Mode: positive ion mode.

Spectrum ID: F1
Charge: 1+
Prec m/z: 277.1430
    81.0701:13 C6H9+ loss of C10H12O4
    93.0699:25 C7H9+ loss of C9H12O4
    95.0855:11 C7H11+ loss of C9H10O4
    107.0856:12 C8H11+ loss of C8H10O4
    119.0858:13 C9H11+ loss of C7H10O4
    121.1015:19 C9H13+ loss of C7H8O4
    135.1166:12 C10H15+ loss of C6H6O4
    149.1329:11 C11H17+ loss of C5H4O4
    165.0914:18 C10H13O2+ loss of C6H8O2
    189.0909:20 C12H13O2+ loss of C4H8O2
    203.1067:13 C13H15O2+ loss of C3H6O2
    213.1276:12 C15H17O+ loss of CH2O2 + H2O
    215.1070:16
    217.1225:21 C14H17O2+ loss of C2H4O2
    231.1384:53 C15H19O2+ loss of CH2O2
    241.1225:17 C16H17O2+ loss of 2 H2O
    259.1330:48 C16H19O3+ loss of H2O
    277.1432:100 precursor
Call: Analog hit: 7alpha-Hydroxydehydrocostus lactone | C=C1CCC2(O)C(=C)C(=O)OC2C2C(=C)CCC12 | [M+H]+ | delta +30.0106 | +CH2O. That gives C16H20O4 ([M+H]+). The link is tentative. Retention time: 4.0 min.

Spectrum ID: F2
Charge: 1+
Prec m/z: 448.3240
    75.0267:100 C3H7S+
    81.0701:16 C6H9+
    92.0530:34 C3H10NS+
    95.0858:17 C7H11+
    105.0695:5 C8H9+
    121.1012:6 C9H13+
    133.1015:8 C10H13+
    135.1172:9 C10H15+
    145.1017:6 C11H13+
    147.1171:5 C11H15+
    157.1019:5 C12H13+
    161.1327:24 C12H17+
    174.0940:8 C8H16NOS+
    175.1485:8 C13H19+
    339.2676:19 C24H35O+ loss of C3H11NOS
    430.3148:62 C27H44NOS+ loss of H2O
    431.3174:7
    448.3265:23 precursor
Call: Ion formula probably C27H46NO2S+. Estimated probability 0.84. Retention time: 5.3 min.

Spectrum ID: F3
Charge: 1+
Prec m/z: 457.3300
    69.0702:8 C5H9+
    81.0701:15 C6H9+
    91.9125:6
    95.0856:9 C7H11+
    107.0854:8 C8H11+
    109.1014:10 C8H13+
    121.1016:7 C9H13+
    123.1166:5 C9H15+
    133.1010:8 C10H13+
    135.1174:4 C10H15+
    149.0963:20 C10H13O+
    159.1169:6 C12H15+
    253.1952:6 C19H25+
    271.2059:5 C19H27O+ loss of C10H18O3
    366.0096:5
    439.3222:20 C29H43O3+ loss of H2O
    450.4569:6
    457.3299:100 precursor
Call: Ion formula probably C29H45O4+. Estimated probability 0.50. Retention time: 5.9 min.

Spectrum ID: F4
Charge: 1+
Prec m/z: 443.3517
    81.0701:11 C6H9+
    95.0859:15 C7H11+
    107.0854:10 C8H11+
    109.1015:15 C8H13+
    119.0858:8 C9H11+
    135.1171:9 C10H15+
    145.1009:17 C11H13+
    149.0965:10
    159.1172:14 C12H15+
    161.1328:9 C12H17+
    165.0914:14 C10H13O2+
    213.1640:11 C16H21+
    227.1795:10 C17H23+
    241.1949:9 C18H25+
    255.2116:15 C19H27+ loss of C10H20O3
    425.3419:100 C29H45O2+ loss of H2O
    426.3441:12
    443.3548:17 precursor
Call: Level 3: related to the [M+H-H2O]+ ion of 7alpha-Hydroxycholesterol, CC(C)CCCC(C)C1CCC2C3C(O)C=C4CC(O)CCC4(C)C3CCC12C, with +C2H2O2 (+58.0055 Da). That gives C29H47O3+. Treat the relationship as a lead only. Retention time: 6.5 min.

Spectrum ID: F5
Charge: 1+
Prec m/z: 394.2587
    67.0548:10 C5H7+
    69.0706:12 C5H9+
    81.0706:10 C6H9+
    95.0862:31 C7H11+
    97.1017:11 C7H13+
    105.0704:11 C8H9+
    107.0859:12 C8H11+
    119.0859:11 C9H11+
    121.1015:9 C9H13+
    133.1013:15 C10H13+
    267.1743:29 C19H23O+ loss of C3H13NO4
    285.1852:100 C19H25O2+ loss of C3H11NO3
    286.1894:12
    303.1959:17 C19H27O3+ loss of C3H9NO2
    331.1926:38
    349.2006:13 C20H29O5+ loss of C2H7N
    353.1738:44
    394.2599:44 precursor
Call: Likely formula C22H32O5 ([M+NH4]+, ion C22H36NO5+). Estimated probability 0.94. Retention time: 4.9 min.
Candidates for C22H32O5 [M+NH4]+, with the chance of each: CCOC1C=C(CCC2(C)C(C)CCC3(C)C(C(=O)O)=CCCC32)C(=O)O1: 7% | CCOC1OC(=O)C2=C1C1(C)CCC3C(C)(C(=O)O)CCCC3(C)C1CC2 (in silico): 4% | CCOC12CC3C(CCC4C(C)(C(=O)O)CCCC34C)C(C)C1=CC(=O)O2 (in silico): 3% | something else: 86%

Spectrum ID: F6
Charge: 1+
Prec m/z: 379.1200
    69.0703:4 C5H9+
    81.0700:5 C6H9+
    95.0855:6 C7H11+
    107.0855:6 C8H11+
    109.1016:13 C8H13+
    136.0500:4 C6H6N3O+
    157.1019:6
    180.1017:7
    209.1316:4
    215.1800:4
    251.1784:6
    253.1963:4
    255.1741:5
    282.1226:53
    297.1840:4
    361.1083:100 C15H15ClFN8+ loss of H2O
    362.1143:9
    379.1193:90 precursor
Call: Level 4: C15H16ClFN8O | [M+H]+. Retention time: 3.8 min.

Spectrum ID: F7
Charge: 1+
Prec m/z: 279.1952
    81.0701:19 C6H9+ loss of C11H18O3
    83.0856:8 C6H11+ loss of C11H16O3
    95.0856:10 C7H11+ loss of C10H16O3
    105.0699:6 C8H9+ loss of C9H18O3
    107.0855:11 C8H11+ loss of C9H16O3
    109.1013:6 C8H13+ loss of C9H14O3
    121.1010:11 C9H13+ loss of C8H14O3
    133.1013:21 C10H13+ loss of C7H14O3
    145.1012:8 C11H13+ loss of C6H14O3
    147.1172:7 C11H15+ loss of C6H12O3
    159.1170:39 C12H15+ loss of C5H12O3
    179.1072:10 C11H15O2+ loss of C6H12O
    215.1798:100 C16H23+ loss of CH2O2 + H2O
    216.1829:10
    225.1644:7 C17H21+ loss of 3 H2O
    233.1904:12
    243.1752:14 C17H23O+ loss of 2 H2O
    261.1848:34 C17H25O2+ loss of H2O
Call: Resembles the [M+H]+ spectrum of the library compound (CC(C)=CCCC(C)C1CCC(C)C12CC=C(C(=O)O)C(O)C2, m/z 321.2424); the precursor differs by -C3H6. That gives C17H26O3 ([M+H]+). The formula is firmer than the structure. Retention time: 3.8 min.

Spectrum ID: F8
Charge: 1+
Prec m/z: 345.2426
    95.0856:19 C7H11+
    107.0856:23 C8H11+
    109.1015:16 C8H13+
    119.0855:20 C9H11+
    121.1014:38 C9H13+
    133.1011:16 C10H13+
    145.1013:22 C11H13+
    147.1169:30 C11H15+ loss of C11H18O3
    159.1173:48 C12H15+ loss of C10H18O3
    161.1332:25 C12H17+ loss of C10H16O3
    173.1326:23 C13H17+ loss of C9H16O3
    253.1953:62
    271.2058:25
    281.2250:18
    299.2370:38
    309.2206:19 C22H29O+ loss of 2 H2O
    327.2320:100 C22H31O2+ loss of H2O
    345.2426:64 precursor
Call: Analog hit: Muricholic acid | CC(CCC(=O)O)C1CCC2C3C(O)C(O)C4CC(O)CCC4(C)C3CCC12C | [M+H-2H2O]+ | delta -28.0313 | -C2H4. That gives C22H33O3+. The scaffold is a hypothesis. Retention time: 3.9 min.

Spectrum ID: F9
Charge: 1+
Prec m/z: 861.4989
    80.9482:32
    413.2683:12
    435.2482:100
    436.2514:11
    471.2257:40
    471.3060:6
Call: No annotation. Retention time: 5.4 min.

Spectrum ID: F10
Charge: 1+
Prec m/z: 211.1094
    88.9528:6
    98.9842:100 H4O4P+ loss of C8H16
    128.9510:20
    146.9617:19
Call: Likely formula C8H19O4P ([M+H]+, ion C8H20O4P+). Class: Organic phosphoric acids and derivatives. Estimated probability 0.97. Retention time: 6.2 min.
Candidates for C8H19O4P [M+H]+, with the chance of each: Di-n-butyl phosphate, CCCCOP(=O)(O)OCCCC: 28% | Octyl dihydrogen phosphate, CCCCCCCCOP(=O)(O)O: 3% | something else: 69%

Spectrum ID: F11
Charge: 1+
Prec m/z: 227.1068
    90.9768:11
    91.0543:23 C7H7+ loss of C8H8O2
    105.0700:8 C8H9+ loss of C7H6O2
    117.0701:40 C9H9+ loss of C6H6O2
    121.0651:18 C8H9O+ loss of C7H6O
    123.0442:6 C7H7O2+ loss of C8H8
    129.0702:7 C10H9+ loss of C5H6O2
    131.0857:7 C10H11+ loss of C5H4O2
    135.0442:6 C8H7O2+ loss of C7H8
    143.0857:12 C11H11+ loss of C4H4O2
    149.0600:31 C9H9O2+ loss of C6H6
    167.0858:8 C13H11+ loss of C2H4O2
    177.0702:5 C14H9+ loss of CH6O2
    186.1855:7
    194.0733:5 C14H10O+•
    195.0806:5 C14H11O+ loss of CH4O
    212.0834:10 C14H12O2+•
    227.1071:100 precursor
Call: Ion formula C15H15O2+; adduct and structure open. Estimated probability 1.00. Retention time: 5.5 min.

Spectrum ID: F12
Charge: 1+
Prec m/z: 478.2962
    75.0266:100 C3H7S+
    81.0704:7 C6H9+
    92.0530:32 C3H10NS+
    93.0703:6 C7H9+
    95.0858:6 C7H11+
    109.1013:9 C8H13+
    147.1171:5 C11H15+
    159.1166:6 C12H15+
    209.1323:8 C16H17+
    305.2266:8
    323.2390:7
    333.2208:16 C24H29O+ loss of C3H15NO3S
    337.2529:5 C24H33O+ loss of C3H11NO3S
    351.2332:31 C24H31O2+ loss of C3H13NO2S
    369.2446:8
    425.2712:6 C24H41O4S+ loss of C3H3N
    455.1328:6
    478.3005:69 precursor
Call: Likely formula C27H43NO4S ([M+H]+, ion C27H44NO4S+). Class: Steroids and steroid derivatives. Estimated probability 0.93. Retention time: 4.6 min.
Candidates for C27H43NO4S [M+H]+, with the chance of each: CSCCNC(=O)CCC(C)C1CCC2C3C(=O)CC4CC(O)CCC4(C)C3CC(=O)C12C (in silico): 19% | something else: 81%

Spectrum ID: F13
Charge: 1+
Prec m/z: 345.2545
    129.0698:8 C10H9+
    130.0652:100 C9H8N+
    131.0685:4
    132.0807:9 C9H10N+
    156.0810:82 C11H10N+ loss of C10H23NO2
    157.0851:3
    174.0916:48 C11H12NO+ loss of C10H21NO
    191.1184:30 C11H15N2O+ loss of C10H18O
    253.1949:3
    327.2437:14 C21H31N2O+ loss of H2O
Call: Likely formula C21H32N2O2 ([M+H]+, ion C21H33N2O2+). Class: Indoles and derivatives. Estimated probability 0.98. Retention time: 5.9 min.
Candidates for C21H32N2O2 [M+H]+, with the chance of each: CCCCCCCCCC(=O)NC(CO)Cc1c[nH]c2ccccc12 (in silico): 21% | something else: 79%

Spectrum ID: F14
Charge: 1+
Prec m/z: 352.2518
    55.0548:4 C4H7+
    57.0704:12 C4H9+
    67.0547:5 C5H7+
    69.0702:15 C5H9+
    70.0654:4
    81.0703:19 C6H9+
    83.0856:5 C6H11+
    95.0858:23 C7H11+
    97.1013:5 C7H13+
    105.9960:11 C2H4NO2S+
    109.1013:13 C8H13+
    123.1167:12 C9H15+
    124.0064:97 C2H6NO3S+
    252.2687:15 C17H34N+ loss of H4O4S
    334.2014:4
    334.2414:100 C17H36NO3S+ loss of H2O
    335.2433:6
    352.2521:30 precursor
Call: Likely formula C17H37NO4S ([M+H]+, ion C17H38NO4S+). Class: Organic sulfonic acids and derivatives. Estimated probability 0.97. Retention time: 5.7 min.
Candidates for C17H37NO4S [M+H]+, with the chance of each: Capnine, CC(C)CCCCCCCCCCCC(O)C(N)CS(=O)(=O)O: 30% | CCCCCCCCCCCCCCC(O)C(N)CS(=O)(=O)O (in silico): 8% | something else: 62%

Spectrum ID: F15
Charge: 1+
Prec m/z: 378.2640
    81.0702:92 C6H9+
    95.0855:33 C7H11+
    116.0708:100
    119.0856:23 C9H11+
    131.0860:22 C10H11+
    133.1010:24 C10H13+
    135.1169:23 C10H15+
    143.0858:24 C11H11+
    145.1009:22 C11H13+
    157.1015:56 C12H13+
    159.1168:35 C12H15+
    171.1175:29 C13H15+
    173.1330:22 C13H17+
    185.1335:24 C14H17+ loss of C8H19NO4
    199.1484:20 C15H19+ loss of C7H17NO4
    209.1329:23
    269.1907:18 C19H25O+ loss of C3H11NO3
    317.1065:19
Call: Ion formula C22H36NO4+; adduct and structure open. Estimated probability 1.00. Retention time: 4.4 min.

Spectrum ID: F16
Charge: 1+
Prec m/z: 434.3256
    107.0854:48 C8H11+
    121.1017:54 C9H13+
    135.1170:78 C10H15+
    434.3280:100 precursor
Call: Ion formula C26H44NO4+; adduct and structure open. Estimated probability 0.97. Retention time: 5.5 min.

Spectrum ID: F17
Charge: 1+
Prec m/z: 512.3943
    109.1011:4 C8H13+
    129.0911:10
    141.1279:4 C9H17O+
    145.1012:8 C11H13+
    147.1168:4 C11H15+
    159.1172:9 C12H15+
    173.1323:4 C13H17+
    213.1642:7 C16H21+
    227.1798:4 C17H23+
    241.1956:4 C18H25+
    253.1948:16 C19H25+
    255.2105:8 C19H27+
    395.3305:7
    441.2753:4
    441.3363:100 C29H45O3+ loss of H9NO3
    442.3412:14
    459.3471:34 C29H47O4+ loss of 2 H2O + NH3
    460.3473:4
Call: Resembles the [M+NH4]+ spectrum of trihydroxycholestanoic acid (CC(CCCC(C)C1CCC2C3C(O)CC4CC(O)CCC4(C)C3CC(O)C12C)C(=O)O, m/z 468.3684); the precursor differs by +C2H4O. Formula C29H50O6, [M+NH4]+. The link is tentative. Retention time: 5.7 min.

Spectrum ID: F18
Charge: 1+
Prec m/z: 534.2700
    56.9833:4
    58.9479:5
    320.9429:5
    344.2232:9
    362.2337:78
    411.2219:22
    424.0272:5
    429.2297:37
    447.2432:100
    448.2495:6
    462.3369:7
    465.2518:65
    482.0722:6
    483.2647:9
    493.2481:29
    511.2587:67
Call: No annotation. Retention time: 4.5 min.

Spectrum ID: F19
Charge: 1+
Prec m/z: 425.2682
    69.0702:11 C5H9+
    81.0701:35 C6H9+
    93.0701:13 C7H9+
    95.0855:23 C7H11+
    105.0703:21 C8H9+
    107.0855:14 C8H11+
    109.1012:11 C8H13+
    113.0962:13 C7H13O+
    119.0857:9 C9H11+
    143.0859:8 C11H11+
    145.1018:11 C11H13+
    157.1013:28 C12H13+
    211.1477:13 C16H19+
    295.2083:10
    361.2512:22
    379.2640:82 C26H35O2+ loss of CH2O2
    407.2579:24 C27H35O3+ loss of H2O
    425.2686:100 precursor
Call: Ion formula C27H37O4+; adduct and structure open. Estimated probability 0.99. Retention time: 3.7 min.

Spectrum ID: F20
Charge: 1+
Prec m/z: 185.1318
    55.0548:1
    84.9599:2
    91.0545:1 C7H7+ loss of C7H10
    93.0701:1
    105.0704:1 C8H9+ loss of C6H8
    128.0619:1
    129.0700:5 C10H9+ loss of C4H8
    141.0703:1
    142.0781:3 C11H10+•
    143.0859:16 C11H11+ loss of C3H6
    144.0919:1
    155.0855:1 C12H11+ loss of C2H6
    156.0937:3 C12H12+•
    157.1014:18 C12H13+ loss of C2H4
    169.1010:3 C13H13+ loss of CH4
    170.1092:7 C13H14+•
    185.1328:100 precursor
Call: Ion formula C14H17+; adduct and structure open. Estimated probability 1.00. Retention time: 5.4 min.
Candidates, with the chance of each: Chamazulene, CCc1ccc(C)c2ccc(C)c-2c1 as [M+H]+: 30% | CC1=CC2=C(C)C3(CC3)C(C)C(O)C2=C1 as [M+H-H2O]+: 4% | something else: 66%

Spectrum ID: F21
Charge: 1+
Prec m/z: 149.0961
    67.0547:1 C5H7+ loss of C5H6O
    79.0545:7 C6H7+ loss of C4H6O
    81.0703:3 C6H9+ loss of C4H4O
    91.0544:5 C7H7+ loss of C3H6O
    93.0699:24 C7H9+ loss of C3H4O
    99.8637:1
    105.0701:8 C8H9+ loss of C2H4O
    107.0496:1 C7H7O+ loss of C3H6
    107.0856:6 C8H11+ loss of C2H2O
    121.0288:1
    121.0652:1 C8H9O+ loss of C2H4
    121.1012:20 C9H13+ loss of CO
    124.8570:1
    133.1018:2
    143.0512:1
    149.0963:100 precursor
Call: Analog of Safranal (CC1=C(C=O)C(C)(C)CC=C1); mass difference -2.0157, -H2. Ion C10H13O+, neutral C10H12O. Reads as two fewer hydrogens (one more ring or double bond). The formula is firmer than the structure. Retention time: 4.8 min.

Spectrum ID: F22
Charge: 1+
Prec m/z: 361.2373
    95.0857:5 C7H11+
    107.0858:7 C8H11+
    121.1013:8 C9H13+
    133.1012:7 C10H13+
    145.1013:6 C11H13+
    147.1171:8 C11H15+
    157.1016:5 C12H13+
    159.1177:5 C12H15+
    175.1119:7 C12H15O+ loss of C10H18O3
    251.1800:6
    269.1898:19 C19H25O+ loss of C3H8O3
    279.2097:5
    297.2211:13 C21H29O+ loss of CH2O2 + H2O
    307.2043:5
    315.2330:6 C21H31O2+ loss of CH2O2
    325.2163:9 C22H29O2+ loss of 2 H2O
    343.2272:11 C22H31O3+ loss of H2O
    361.2377:100 precursor
Call: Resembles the [M+H-H2O]+ spectrum of a known compound (CC1(C(=O)O)CCCC2(C)C1CCC13CC(CCC21)C1(CO)OC31, m/z 317.2111); the precursor differs by +C2H4O. That gives C22H33O4+. The formula is firmer than the structure. Retention time: 4.3 min.

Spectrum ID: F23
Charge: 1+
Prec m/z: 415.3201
    69.0703:24 C5H9+
    81.0700:30 C6H9+
    93.0700:26 C7H9+
    95.0857:34 C7H11+
    97.1014:14
    107.0854:28 C8H11+
    109.1013:26 C8H13+
    119.0857:43 C9H11+
    133.1012:14 C10H13+
    145.1016:27 C11H13+
    147.1170:33 C11H15+
    159.1168:28 C12H15+
    161.1329:26 C12H17+
    287.2016:60 C19H27O2+ loss of C8H16O
    379.2994:28
    397.3102:100 C27H41O2+ loss of H2O
    398.3150:22
    415.3214:78 precursor
Call: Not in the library, but it fragments like zymosterone (CC(C)=CCCC(C)C1CCC2C3=C(CCC21C)C1(C)CCC(=O)CC1CC3) offset by +31.9898 = +O2. Formula C27H42O3, [M+H]+. The link is tentative. Retention time: 5.5 min.

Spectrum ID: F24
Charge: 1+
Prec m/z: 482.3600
    86.0966:15 C5H12N+
    104.1071:100 C5H14NO+
    105.1105:4
    124.9998:12 C2H6O4P+
    184.0736:12 C5H15NO4P+
    482.3594:14 precursor
Call: Lipid LPC O-16:0 (C24H52NO6P, [M+H]+), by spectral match. The spectrum gives chain length, not branching or attachment site. Belongs to ether lysophosphatidylcholine. Retention time: 6.4 min.

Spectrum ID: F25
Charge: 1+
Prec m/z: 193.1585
    58.0657:23
    79.0545:10 C6H7+ loss of C7H14O
    91.0544:12 C7H7+ loss of C6H14O
    93.0700:12 C7H9+ loss of C6H12O
    105.0697:18 C8H9+ loss of C5H12O
    107.0491:5 C7H7O+ loss of C6H14
    107.0853:6 C8H11+ loss of C5H10O
    111.9684:22
    119.0854:21 C9H11+ loss of C4H10O
    129.9790:10
    131.0858:5 C10H11+ loss of C3H10O
    133.1012:37 C10H13+ loss of C3H8O
    135.0441:95
    147.0804:5
    147.1169:100 C11H15+ loss of C2H6O
    165.1281:5 C11H17O+ loss of C2H4
    175.1118:14
    193.1588:46 precursor
Call: Ion formula C13H21O+; adduct and structure open. Estimated probability 0.99. Retention time: 3.8 min.

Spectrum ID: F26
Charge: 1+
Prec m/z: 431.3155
    81.0702:41 C6H9+
    95.0857:67 C7H11+
    107.0856:24 C8H11+
    109.1013:32 C8H13+
    119.0854:14 C9H11+
    121.1015:27 C9H13+
    125.0965:26 C8H13O+
    133.1013:28 C10H13+
    135.1173:14 C10H15+
    145.1014:25 C11H13+
    159.1161:14 C12H15+
    161.1331:26 C12H17+
    287.2004:36
    297.2200:22
    377.2846:38 C27H37O+ loss of 3 H2O
    395.2946:67 C27H39O2+ loss of 2 H2O
    413.3049:100 C27H41O3+ loss of H2O
    431.3172:88 precursor
Call: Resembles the [M+H-H2O]+ spectrum of Deoxycholic acid (CC(CCC(=O)O)C1CCC2C3CCC4CC(O)CCC4(C)C3CC(O)C12C, m/z 375.2894); the precursor differs by +C3H4O. That gives C27H43O4+. The scaffold is a hypothesis. Retention time: 5.4 min.

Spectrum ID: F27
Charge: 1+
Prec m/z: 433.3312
    81.0702:31 C6H9+
    93.0701:12 C7H9+
    95.0857:48 C7H11+
    107.0856:18 C8H11+
    109.1014:31 C8H13+
    119.0854:11 C9H11+
    121.1013:13 C9H13+
    123.1170:12 C9H15+
    135.1170:15 C10H15+
    147.1172:17 C11H15+
    157.1015:13 C12H13+
    159.1170:12 C12H15+
    175.1119:38 C12H15O+
    379.3020:11
    397.3113:18 C27H41O2+ loss of 2 H2O
    415.3214:100 C27H43O3+ loss of H2O
    416.3233:12
    433.3318:69 precursor
Call: Level 3: related to the [M+H-H2O]+ ion of cholestan-6-oxo-3,5-diol (LMST01010126), CC(C)CCCC(C)C1CCC2C3CC(=O)C4(O)CC(O)CCC4(C)C3CCC12C, with +O2 (+31.9898 Da). That gives C27H45O4+. Likely change: two more oxygens. The formula is firmer than the structure. Retention time: 5.0 min.

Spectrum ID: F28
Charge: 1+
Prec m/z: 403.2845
    81.0701:30 C6H9+
    93.0700:22 C7H9+
    95.0857:54 C7H11+
    107.0855:22 C8H11+
    109.1015:13 C8H13+
    119.0856:35 C9H11+
    121.1012:22 C9H13+
    133.1015:13 C10H13+
    145.1012:24 C11H13+
    147.1169:24 C11H15+
    159.1174:30 C12H15+
    171.1172:15 C13H15+
    173.1331:12 C13H17+
    349.2529:25 C25H33O+ loss of 3 H2O
    367.2272:14
    367.2649:100 C25H35O2+ loss of 2 H2O
    385.2754:96 C25H37O3+ loss of H2O
    403.2885:96 precursor
Call: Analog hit: Deoxycholic acid | CC(CCC(=O)O)C1CCC2C3CCC4CC(O)CCC4(C)C3CC(O)C12C | [M+H-H2O]+ | delta +27.9949 | +CO. That gives C25H39O4+. The scaffold is a hypothesis. Retention time: 4.6 min.

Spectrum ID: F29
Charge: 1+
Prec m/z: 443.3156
    69.0704:8 C5H9+
    81.0702:20 C6H9+
    93.0702:8 C7H9+
    95.0855:27 C7H11+
    107.0859:21 C8H11+
    109.1014:26 C8H13+
    123.1170:7 C9H15+
    135.1169:15 C10H15+
    145.1015:18 C11H13+
    147.1167:13 C11H15+
    149.0963:100 C10H13O+
    157.1013:9 C12H13+
    159.1174:15 C12H15+
    171.1168:8 C13H15+
    199.1496:14
    407.2918:7
    425.3086:25
    443.3178:58 precursor
Call: Ion formula probably C28H43O4+. Estimated probability 0.50. Retention time: 5.2 min.

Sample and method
Sample origin: Rattus norvegicus
Instrument: Q Exactive
Preparation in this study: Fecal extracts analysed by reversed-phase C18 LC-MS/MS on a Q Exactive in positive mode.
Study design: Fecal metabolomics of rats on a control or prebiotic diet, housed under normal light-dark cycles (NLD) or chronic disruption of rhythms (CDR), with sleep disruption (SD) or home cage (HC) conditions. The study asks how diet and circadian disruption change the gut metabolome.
Sample: setting: chronic disruption of rhythms; material: feces; treatment: prebiotic diet
Dataset: ONR Primary - Rat - fecal
